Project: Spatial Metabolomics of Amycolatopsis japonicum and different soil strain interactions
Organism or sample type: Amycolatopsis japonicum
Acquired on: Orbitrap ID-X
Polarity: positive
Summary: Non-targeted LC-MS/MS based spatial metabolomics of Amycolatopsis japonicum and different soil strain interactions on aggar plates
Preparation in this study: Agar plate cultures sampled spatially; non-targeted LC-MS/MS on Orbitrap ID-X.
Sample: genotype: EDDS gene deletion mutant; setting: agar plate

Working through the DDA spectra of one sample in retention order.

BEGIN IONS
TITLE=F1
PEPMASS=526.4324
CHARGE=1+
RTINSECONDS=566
87.0438 4
89.0595 100
133.0859 61
177.1126 11
183.1745 5 C12H23O+
327.2021 55 C14H31O8+
END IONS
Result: Likely formula C27H56O8 ([M+NH4]+, ion C27H60NO8+). Likely class: Organooxygen compounds. Estimated probability 0.99.
Structure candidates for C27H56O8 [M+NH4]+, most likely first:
CCCCCCCCCCCCCOCCOCCOCCOCCOCCOCCOCCO: 19%
CCCCCCCCCCCC(C)OCCOCCOCCOCCOCCOCCOCCO (in silico): 10%
none of these: 71%

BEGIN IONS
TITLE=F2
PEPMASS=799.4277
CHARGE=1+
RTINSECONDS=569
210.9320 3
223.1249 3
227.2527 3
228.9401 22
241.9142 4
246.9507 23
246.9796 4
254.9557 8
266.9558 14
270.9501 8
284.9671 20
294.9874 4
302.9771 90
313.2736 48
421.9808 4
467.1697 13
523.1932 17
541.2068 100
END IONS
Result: Unassigned.

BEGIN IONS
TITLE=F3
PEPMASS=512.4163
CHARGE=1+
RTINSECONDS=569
87.0439 6 C4H7O2+
89.0596 100 C4H9O2+
102.0553 4
133.0860 64 C6H13O3+
177.1124 12 C8H17O4+
221.1393 5
239.1483 6 C10H23O6+
283.1761 21
327.2022 40 C14H31O8+
END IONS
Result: Likely formula C26H54O8 ([M+NH4]+, ion C26H58NO8+). Likely class: Organooxygen compounds. Estimated probability 0.95.
Structure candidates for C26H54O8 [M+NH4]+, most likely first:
Dodecylheptaglycol, CCCCCCCCCCCCOCCOCCOCCOCCOCCOCCOCCO: 30%
CCCCCCCCCCC(C)OCCOCCOCCOCCOCCOCCOCCO (in silico): 5%
none of these: 65%

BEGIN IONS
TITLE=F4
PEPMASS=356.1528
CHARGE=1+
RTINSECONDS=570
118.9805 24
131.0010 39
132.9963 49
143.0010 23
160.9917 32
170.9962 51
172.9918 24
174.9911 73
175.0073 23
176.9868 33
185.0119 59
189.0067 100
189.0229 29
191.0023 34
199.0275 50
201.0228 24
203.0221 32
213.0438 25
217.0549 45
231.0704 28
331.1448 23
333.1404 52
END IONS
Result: Unassigned.

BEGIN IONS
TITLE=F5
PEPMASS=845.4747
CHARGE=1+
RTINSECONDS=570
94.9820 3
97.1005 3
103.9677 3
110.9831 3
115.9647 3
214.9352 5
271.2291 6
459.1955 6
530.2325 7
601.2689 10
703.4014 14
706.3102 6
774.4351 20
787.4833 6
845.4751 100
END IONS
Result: No annotation.

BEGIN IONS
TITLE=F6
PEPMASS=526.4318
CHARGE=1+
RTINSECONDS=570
89.0594 100
133.0858 64
177.1122 12
183.1742 7 C12H23O+
195.1230 4
239.1496 5 C10H23O6+
283.1760 7
327.2018 51 C14H31O8+
END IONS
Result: Likely formula C27H56O8 ([M+NH4]+, ion C27H60NO8+). Likely class: Organooxygen compounds. Estimated probability 0.99.
Structure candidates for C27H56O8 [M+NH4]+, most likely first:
CCCCCCCCCCCCCOCCOCCOCCOCCOCCOCCOCCO: 19%
CCCCCCCCCCCC(C)OCCOCCOCCOCCOCCOCCOCCO (in silico): 10%
none of these: 71%

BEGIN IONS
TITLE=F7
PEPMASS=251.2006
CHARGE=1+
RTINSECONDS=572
55.0541 20 C4H7+
57.0697 52 C4H9+
67.0540 59 C5H7+
69.0697 17 C5H9+
79.0540 20 C6H7+
81.0697 89 C6H9+
83.0855 14 C6H11+
85.0647 8 C5H9O+
91.0541 16 C7H7+
93.0697 29 C7H9+
95.0854 100 C7H11+
97.0645 16 C6H9O+
97.1009 9 C7H13+
105.0697 8 C8H9+
107.0855 23 C8H11+
109.1011 41 C8H13+
121.1011 13 C9H13+
123.1166 8 C9H15+
133.1011 10 C10H13+
135.1164 8 C10H15+
159.1170 10
177.1280 12 C12H17O+ (loss of C4H10O)
END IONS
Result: The ion is C16H27O2+. Likely class: Fatty Acyls. Estimated probability 1.00.

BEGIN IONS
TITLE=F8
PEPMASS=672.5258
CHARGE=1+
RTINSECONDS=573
82.1002 3
85.1005 3
87.0440 7 C4H7O2+
89.0594 100 C4H9O2+
133.0859 53 C6H13O3+
177.1125 14 C8H17O4+
197.1897 15 C13H25O+
265.1647 4
283.1745 4 C12H27O7+
437.9484 4
459.2806 22 C20H43O11+
END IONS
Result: Likely formula C34H70O11 ([M+NH4]+, ion C34H74NO11+). Likely class: Organooxygen compounds. Estimated probability 0.91.
Structure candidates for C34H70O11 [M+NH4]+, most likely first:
CCCCCCCCCCCCCCOCCOCCOCCOCCOCCOCCOCCOCCOCCOCCO: 28%
CCCCCCCCCCCCC(C)OCCOCCOCCOCCOCCOCCOCCOCCOCCOCCO (in silico): 5%
none of these: 67%
